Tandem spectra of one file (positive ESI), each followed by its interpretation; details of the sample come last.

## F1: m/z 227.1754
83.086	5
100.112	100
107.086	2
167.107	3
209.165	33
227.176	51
Ion formula C12H23N2O2+; adduct and structure open. Estimated probability 1.00. Retention 0.1 min.
Peaks: m/z 227.176 C12H23N2O2+ (precursor); m/z 209.165 C12H21N2O+ (H2O lost); m/z 100.112 C6H14N+ (C6H9NO2 lost); m/z 83.086 C6H11+ (C6H12N2O2 lost)

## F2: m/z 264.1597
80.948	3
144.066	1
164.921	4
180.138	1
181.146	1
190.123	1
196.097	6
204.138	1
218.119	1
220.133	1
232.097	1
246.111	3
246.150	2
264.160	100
Ion formula C15H22NO3+; adduct and structure open. Estimated probability 0.91. Retention 0.7 min.
Peaks: m/z 264.160 C15H22NO3+ (precursor); m/z 220.133 C13H18NO2+ (C2H4O lost); m/z 218.119 C13H16NO2+ (C2H6O lost); m/z 204.138 C13H18NO+ (C2H4O2 lost); m/z 196.097 C10H14NO3+ (C5H8 lost); m/z 190.123 C12H16NO+ (C3H6O2 lost); m/z 180.138 C11H18NO+ (C4H4O2 lost); m/z 144.066 C6H10NO3+ (C9H12 lost)

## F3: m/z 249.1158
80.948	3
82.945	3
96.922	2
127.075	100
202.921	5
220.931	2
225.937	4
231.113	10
No confident match or formula. Retention 0.7 min.

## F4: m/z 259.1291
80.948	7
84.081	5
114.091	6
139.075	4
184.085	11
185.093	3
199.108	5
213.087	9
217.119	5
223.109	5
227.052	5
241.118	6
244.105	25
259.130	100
Ion formula C11H19N2O5+; adduct and structure open. Estimated probability 1.00. Retention 0.9 min.
Peaks: m/z 259.130 C11H19N2O5+ (precursor); m/z 244.105 C10H16N2O5+•; m/z 241.118 C11H17N2O4+ (H2O lost); m/z 223.109 C11H15N2O3+ (2 H2O lost); m/z 217.119 C9H17N2O4+ (C2H2O lost); m/z 213.087 C9H13N2O4+ (C2H6O lost); m/z 199.108 C9H15N2O3+ (C2H4O2 lost); m/z 185.093 C8H13N2O3+ (C3H6O2 lost); m/z 184.085 C8H12N2O3+•; m/z 139.075 C8H11O2+ (C3H8N2O3 lost); m/z 114.091 C6H12NO+ (C5H7NO4 lost); m/z 84.081 C5H10N+ (C6H9NO5 lost)

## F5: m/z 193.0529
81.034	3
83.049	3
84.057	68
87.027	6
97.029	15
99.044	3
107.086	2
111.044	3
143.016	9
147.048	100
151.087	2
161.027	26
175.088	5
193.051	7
Likely formula C7H12O4S ([M+H]+, ion C7H13O4S+). Estimated probability 0.93. Retention 1.1 min.
Peaks: m/z 193.051 C7H13O4S+ (precursor); m/z 161.027 C6H9O3S+ (CH4O lost); m/z 147.048 C6H11O2S+ (CH2O2 lost); m/z 143.016 C6H7O2S+ (CH6O2 lost); m/z 97.029 C5H5O2+ (C2H8O2S lost); m/z 87.027 C4H7S+ (C3H6O4 lost)

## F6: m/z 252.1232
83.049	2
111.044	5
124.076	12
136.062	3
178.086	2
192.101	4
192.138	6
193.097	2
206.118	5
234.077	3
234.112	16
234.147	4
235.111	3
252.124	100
Likely formula C13H17NO4 ([M+H]+, ion C13H18NO4+). Estimated probability 0.87. Retention 1.1 min.
Peaks: m/z 252.124 C13H18NO4+ (precursor); m/z 234.112 C13H16NO3+ (H2O lost); m/z 206.118 C12H16NO2+ (CH2O2 lost); m/z 178.086 C10H12NO2+ (C3H6O2 lost); m/z 124.076 C7H10NO+ (C6H8O3 lost); m/z 111.044 C6H7O2+ (C7H11NO2 lost); m/z 83.049 C5H7O+ (C8H11NO3 lost)

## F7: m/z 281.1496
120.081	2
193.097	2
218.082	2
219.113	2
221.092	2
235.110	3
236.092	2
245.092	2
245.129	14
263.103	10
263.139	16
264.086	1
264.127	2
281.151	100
Ion formula C14H21N2O4+; adduct and structure open. Estimated probability 0.95. Retention 1.2 min.
Peaks: m/z 281.151 C14H21N2O4+ (precursor); m/z 263.139 C14H19N2O3+ (H2O lost); m/z 245.129 C14H17N2O2+ (2 H2O lost); m/z 236.092 C12H14NO4+ (C2H7N lost); m/z 221.092 C11H13N2O3+ (C3H8O lost); m/z 219.113 C12H15N2O2+ (C2H6O2 lost); m/z 218.082 C12H12NO3+ (C2H9NO lost); m/z 193.097 C10H13N2O2+ (C4H8O2 lost); m/z 120.081 C8H10N+ (C6H11NO4 lost)

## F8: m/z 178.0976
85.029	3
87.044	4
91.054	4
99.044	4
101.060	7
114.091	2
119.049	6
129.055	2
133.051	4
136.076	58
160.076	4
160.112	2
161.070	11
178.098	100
Ion formula C9H12N3O+; adduct and structure open. Estimated probability 0.99. Retention 1.2 min.
Peaks: m/z 178.098 C9H12N3O+ (precursor); m/z 161.070 C9H9N2O+ (NH3 lost); m/z 136.076 C8H10NO+ (CH2N2 lost); m/z 119.049 C8H7O+ (CH5N3 lost); m/z 91.054 C7H7+ (C2H5N3O lost)

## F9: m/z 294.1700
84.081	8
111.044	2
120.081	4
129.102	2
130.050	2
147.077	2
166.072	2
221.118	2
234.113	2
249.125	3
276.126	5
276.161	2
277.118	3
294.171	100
Ion formula C16H24NO4+; adduct and structure open. Estimated probability 0.96. Retention 1.2 min.
Peaks: m/z 294.171 C16H24NO4+ (precursor); m/z 234.113 C13H16NO3+ (C3H8O lost); m/z 221.118 C13H17O3+ (C3H7NO lost); m/z 130.050 C5H8NO3+ (C11H16O lost); m/z 120.081 C8H10N+ (C8H14O4 lost); m/z 111.044 C6H7O2+ (C10H17NO2 lost); m/z 84.081 C5H10N+

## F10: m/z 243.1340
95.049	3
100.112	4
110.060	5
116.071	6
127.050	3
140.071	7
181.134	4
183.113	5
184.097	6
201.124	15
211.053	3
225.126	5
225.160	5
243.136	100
Not annotated. Retention 1.2 min.

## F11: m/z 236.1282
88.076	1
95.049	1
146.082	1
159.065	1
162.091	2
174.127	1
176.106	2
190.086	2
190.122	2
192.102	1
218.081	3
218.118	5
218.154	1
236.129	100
Ion formula C13H18NO3+; adduct and structure open. Estimated probability 1.00. Retention 1.2 min.
Peaks: m/z 236.129 C13H18NO3+ (precursor); m/z 218.118 C13H16NO2+ (H2O lost); m/z 192.102 C11H14NO2+ (C2H4O lost); m/z 190.122 C12H16NO+ (CH2O2 lost); m/z 190.086 C11H12NO2+ (C2H6O lost); m/z 174.127 C12H16N+ (CH2O3 lost); m/z 162.091 C10H12NO+ (C3H6O2 lost); m/z 146.082 C6H12NO3+ (C7H6 lost); m/z 95.049 C6H7O+ (C7H11NO2 lost); m/z 88.076 C4H10NO+ (C9H8O2 lost)

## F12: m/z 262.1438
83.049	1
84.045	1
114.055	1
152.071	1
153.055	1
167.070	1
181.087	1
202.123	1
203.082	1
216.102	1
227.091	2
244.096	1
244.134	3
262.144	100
Ion formula C15H20NO3+; adduct and structure open. Estimated probability 0.98. Retention 1.2 min.
Peaks: m/z 262.144 C15H20NO3+ (precursor); m/z 244.134 C15H18NO2+ (H2O lost); m/z 216.102 C13H14NO2+ (C2H6O lost); m/z 202.123 C13H16NO+ (C2H4O2 lost); m/z 181.087 C10H13O3+ (C5H7N lost); m/z 167.070 C9H11O3+ (C6H9N lost); m/z 153.055 C8H9O3+ (C7H11N lost); m/z 152.071 C8H10NO2+ (C7H10O lost); m/z 114.055 C5H8NO2+ (C10H12O lost); m/z 84.045 C4H6NO+ (C11H14O2 lost); m/z 83.049 C5H7O+ (C10H13NO2 lost)
Candidates for C15H19NO3 [M+H]+, with the chance of each: O=C1CC2C(=CCN3C(=O)CC4CCCCC423)CO1 19%; CC1=C2C3OC(=O)C(C)C3CCC2(C)C=CC1=NO 15%; O=C1CC2C(CCN3CC=C4C=CC(O)CC423)CO1 3%; not listed 63%

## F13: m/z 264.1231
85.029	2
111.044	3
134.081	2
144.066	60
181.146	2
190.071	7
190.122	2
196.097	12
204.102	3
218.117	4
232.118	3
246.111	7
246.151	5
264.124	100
Likely formula C14H17NO4 ([M+H]+, ion C14H18NO4+). Estimated probability 0.76. Retention 1.2 min.
Peaks: m/z 264.124 C14H18NO4+ (precursor); m/z 218.117 C13H16NO2+ (CH2O2 lost); m/z 204.102 C12H14NO2+ (C2H4O2 lost); m/z 196.097 C10H14NO3+ (C4H4O lost); m/z 144.066 C6H10NO3+ (C8H8O lost); m/z 111.044 C6H7O2+ (C8H11NO2 lost)
Candidates for C14H17NO4 [M+H]+, with the chance of each: 2-morpholin-4-yl-4-oxo-4-phenylbutanoic acid, O=C(CC(C(=O)O)N1CCOCC1)c1ccccc1 31%; not listed 69%

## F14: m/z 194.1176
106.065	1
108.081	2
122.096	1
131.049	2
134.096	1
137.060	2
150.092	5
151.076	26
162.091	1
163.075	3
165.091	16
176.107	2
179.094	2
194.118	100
Ion formula C11H16NO2+; adduct and structure open. Class: Tetrahydroisoquinolines. Estimated probability 1.00. Retention 1.2 min.
Peaks: m/z 194.118 C11H16NO2+ (precursor); m/z 176.107 C11H14NO+ (H2O lost); m/z 165.091 C10H13O2+ (CH3N lost); m/z 163.075 C10H11O2+ (CH5N lost); m/z 162.091 C10H12NO+ (CH4O lost); m/z 151.076 C9H11O2+ (C2H5N lost); m/z 150.092 C9H12NO+ (C2H4O lost); m/z 137.060 C8H9O2+ (C3H7N lost); m/z 134.096 C9H12N+ (C2H4O2 lost); m/z 131.049 C9H7O+ (C2H9NO lost); m/z 122.096 C8H12N+ (C3H4O2 lost); m/z 108.081 C7H10N+ (C4H6O2 lost); m/z 106.065 C7H8N+ (C4H8O2 lost)

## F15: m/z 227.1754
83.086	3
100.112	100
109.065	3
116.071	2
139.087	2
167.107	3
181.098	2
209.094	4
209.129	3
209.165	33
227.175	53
Ion formula C12H23N2O2+; adduct and structure open. Estimated probability 1.00. Retention 1.3 min.
Peaks: m/z 227.175 C12H23N2O2+ (precursor); m/z 209.165 C12H21N2O+ (H2O lost); m/z 100.112 C6H14N+ (C6H9NO2 lost)

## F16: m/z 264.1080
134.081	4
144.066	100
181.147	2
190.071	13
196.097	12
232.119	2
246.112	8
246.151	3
Likely formula C10H17NO7 ([M+H]+, ion C10H18NO7+). Estimated probability 0.77. Retention 1.3 min.
Peaks: m/z 190.071 C7H12NO5+ (C3H6O2 lost); m/z 144.066 C6H10NO3+ (C4H8O4 lost)
Candidates for C10H17NO7 [M+H]+, with the chance of each: CC(O)C(NC(CCCC(=O)O)C(=O)O)C(=O)O 10%; 2-acetamido-5-(2,3-dihydroxypropoxy)-5-oxopentanoic acid, CC(=O)NC(CCC(=O)OCC(O)CO)C(=O)O 8%; not listed 82%

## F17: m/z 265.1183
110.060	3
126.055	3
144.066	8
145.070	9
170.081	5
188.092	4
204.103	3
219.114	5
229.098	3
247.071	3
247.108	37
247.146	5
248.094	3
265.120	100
Ion formula C13H17N2O4+; adduct and structure open. Estimated probability 1.00. Retention 1.3 min.
Peaks: m/z 265.120 C13H17N2O4+ (precursor); m/z 247.108 C13H15N2O3+ (H2O lost); m/z 229.098 C13H13N2O2+ (2 H2O lost); m/z 204.103 C12H14NO2+ (CH3NO2 lost); m/z 188.092 C8H14NO4+ (C5H3N lost); m/z 170.081 C8H12NO3+ (C5H5NO lost); m/z 144.066 C6H10NO3+ (C7H7NO lost); m/z 126.055 C6H8NO2+ (C7H9NO2 lost); m/z 110.060 C6H8NO+ (C7H9NO3 lost)

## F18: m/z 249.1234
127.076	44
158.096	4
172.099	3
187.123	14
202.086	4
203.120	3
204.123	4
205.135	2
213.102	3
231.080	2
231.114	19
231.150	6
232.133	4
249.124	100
Ion formula C13H17N2O3+; adduct and structure open. Estimated probability 1.00. Retention 1.4 min.
Peaks: m/z 249.124 C13H17N2O3+ (precursor); m/z 231.114 C13H15N2O2+ (H2O lost); m/z 213.102 C13H13N2O+ (2 H2O lost); m/z 202.086 C12H12NO2+ (CH5NO lost); m/z 187.123 C12H15N2+ (CH2O3 lost); m/z 158.096 C11H12N+ (C2H5NO3 lost); m/z 127.076 C7H11O2+ (C6H6N2O lost)

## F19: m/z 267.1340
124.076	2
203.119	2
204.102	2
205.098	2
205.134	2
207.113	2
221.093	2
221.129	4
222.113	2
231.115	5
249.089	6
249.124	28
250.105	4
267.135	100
Ion formula C13H19N2O4+; adduct and structure open. Estimated probability 0.95. Retention 1.4 min.
Peaks: m/z 267.135 C13H19N2O4+ (precursor); m/z 249.124 C13H17N2O3+ (H2O lost); m/z 222.113 C12H16NO3+ (CH3NO lost); m/z 221.129 C12H17N2O2+ (CH2O2 lost); m/z 221.093 C11H13N2O3+ (C2H6O lost); m/z 207.113 C11H15N2O2+ (C2H4O2 lost); m/z 205.134 C12H17N2O+ (CH2O3 lost); m/z 205.098 C11H13N2O2+ (C2H6O2 lost); m/z 204.102 C12H14NO2+ (CH5NO2 lost); m/z 203.119 C12H15N2O+ (CH2O2 + H2O lost); m/z 124.076 C7H10NO+ (C6H9NO3 lost)

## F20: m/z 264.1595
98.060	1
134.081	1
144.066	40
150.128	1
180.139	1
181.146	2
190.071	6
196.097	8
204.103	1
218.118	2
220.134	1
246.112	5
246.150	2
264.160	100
Tentative composition C15H22NO3+. Estimated probability 0.75. Retention 1.4 min.
Peaks: m/z 264.160 C15H22NO3+ (precursor); m/z 246.150 C15H20NO2+ (H2O lost); m/z 218.118 C13H16NO2+ (C2H6O lost); m/z 196.097 C10H14NO3+ (C5H8 lost); m/z 144.066 C6H10NO3+ (C9H12 lost)

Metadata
Source given for the study: Ocean Environmental Samples
MS platform: Q Exactive
Study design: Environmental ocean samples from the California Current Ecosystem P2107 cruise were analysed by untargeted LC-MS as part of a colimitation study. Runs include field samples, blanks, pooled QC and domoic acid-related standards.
Run details: method: Q Exactive
Study: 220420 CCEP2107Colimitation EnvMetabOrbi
